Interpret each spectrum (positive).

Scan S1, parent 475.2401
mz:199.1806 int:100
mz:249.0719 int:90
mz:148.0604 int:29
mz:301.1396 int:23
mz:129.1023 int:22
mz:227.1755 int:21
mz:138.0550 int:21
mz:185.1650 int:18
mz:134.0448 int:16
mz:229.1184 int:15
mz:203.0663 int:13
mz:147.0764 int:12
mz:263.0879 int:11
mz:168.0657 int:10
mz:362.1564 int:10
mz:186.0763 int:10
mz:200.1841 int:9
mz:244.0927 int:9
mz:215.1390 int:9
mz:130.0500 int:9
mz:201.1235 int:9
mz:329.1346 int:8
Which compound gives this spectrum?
C20H35N4O9+; most likely C20H34N4O9 as [M+H]+. No structure assigned. Confidence 1.00. Observed at 1.3 min.
Peaks:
  362.1564: C14H24N3O8+ (loss of C6H11NO)
  329.1346: C14H21N2O7+ (loss of C6H14N2O2)
  301.1396: C13H21N2O6+ (loss of C7H14N2O3)
  263.0879: C9H15N2O7+
  249.0719: C8H13N2O7+
  244.0927: C9H14N3O5+
  229.1184: C10H17N2O4+
  227.1755: C12H23N2O2+
  215.1390: C10H19N2O3+
  203.0663: C7H11N2O5+
  201.1235: C9H17N2O3+
  199.1806: C11H23N2O+
  186.0763: C8H12NO4+
  185.1650: C10H21N2O+
  168.0657: C8H10NO3+
  148.0604: C5H10NO4+
  147.0764: C5H11N2O3+
  138.0550: C7H8NO2+
  134.0448: C4H8NO4+
  130.0500: C5H8NO3+

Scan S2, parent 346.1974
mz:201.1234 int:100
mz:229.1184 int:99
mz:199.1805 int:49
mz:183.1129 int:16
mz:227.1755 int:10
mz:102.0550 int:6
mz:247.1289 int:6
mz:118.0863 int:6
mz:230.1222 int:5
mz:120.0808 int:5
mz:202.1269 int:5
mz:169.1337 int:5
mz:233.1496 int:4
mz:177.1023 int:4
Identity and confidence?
C15H28N3O6+; most likely C15H27N3O6 as [M+H]+. No structure assigned. Confidence 0.99. Observed at 1.3 min.
Ranked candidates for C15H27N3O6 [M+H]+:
  Glu-Val-Val, CC(C)C(NC(=O)C(NC(=O)C(N)CCC(=O)O)C(C)C)C(=O)O: 0.10
  Val-Glu-Val, CC(C)C(N)C(=O)NC(CCC(=O)O)C(=O)NC(C(=O)O)C(C)C: 0.05
  other: 0.85
Peaks:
  247.1289: C10H19N2O5+ (loss of C5H9NO)
  233.1496: C10H21N2O4+ (loss of C5H7NO2)
  229.1184: C10H17N2O4+ (loss of C5H11NO2)
  227.1755: C12H23N2O2+ (loss of C3H5NO4)
  201.1234: C9H17N2O3+ (loss of C6H11NO3)
  199.1805: C11H23N2O+ (loss of C4H5NO5)
  183.1129: C9H15N2O2+ (loss of C6H13NO4)
  177.1023: C10H13N2O+ (loss of C5H15NO5)
  169.1337: C9H17N2O+ (loss of C6H11NO5)
  118.0863: C5H12NO2+
  102.0550: C4H8NO2+

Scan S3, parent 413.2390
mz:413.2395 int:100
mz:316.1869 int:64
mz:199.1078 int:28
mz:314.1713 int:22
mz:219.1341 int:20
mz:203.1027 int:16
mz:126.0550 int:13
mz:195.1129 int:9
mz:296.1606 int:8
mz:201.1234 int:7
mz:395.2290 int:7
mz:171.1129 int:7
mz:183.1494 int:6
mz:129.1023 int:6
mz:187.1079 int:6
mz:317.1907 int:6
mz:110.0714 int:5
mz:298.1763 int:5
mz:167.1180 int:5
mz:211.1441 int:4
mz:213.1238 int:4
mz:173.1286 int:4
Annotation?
C19H33N4O6+; most likely C19H32N4O6 as [M+H]+. No structure assigned. Confidence 0.98. Observed at 1.4 min.
Ranked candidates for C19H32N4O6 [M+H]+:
  CC(C)C(NC(=O)C(NC(=O)C1CCCN1C(=O)C1CCCN1)C(C)O)C(=O)O (in silico): 0.20
  other: 0.80
Peaks:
  413.2395: C19H33N4O6+ precursor
  395.2290: C19H31N4O5+ (loss of H2O)
  316.1869: C14H26N3O5+ (loss of C5H7NO)
  314.1713: C14H24N3O5+ (loss of C5H9NO)
  298.1763: C14H24N3O4+ (loss of C5H9NO2)
  296.1606: C14H22N3O4+ (loss of C5H11NO2)
  219.1341: C9H19N2O4+ (loss of C10H14N2O2)
  213.1238: C10H17N2O3+
  211.1441: C11H19N2O2+
  203.1027: C8H15N2O4+
  201.1234: C9H17N2O3+
  199.1078: C9H15N2O3+
  195.1129: C10H15N2O2+
  187.1079: C8H15N2O3+
  183.1494: C10H19N2O+
  173.1286: C8H17N2O2+
  171.1129: C8H15N2O2+
  167.1180: C9H15N2O+
  126.0550: C6H8NO2+
  110.0714: C5H8N3+

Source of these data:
Sample origin: Pseudomonas sp. OV546
Instrument: Q Exactive
Strain: Pseudomonas sp. OV546
Method: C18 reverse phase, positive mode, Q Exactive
Medium: R2A
Extract: methanol-water (1:1)
Material: culture supernatant
Project: Populus trees 153 microbial isolates
MassIVE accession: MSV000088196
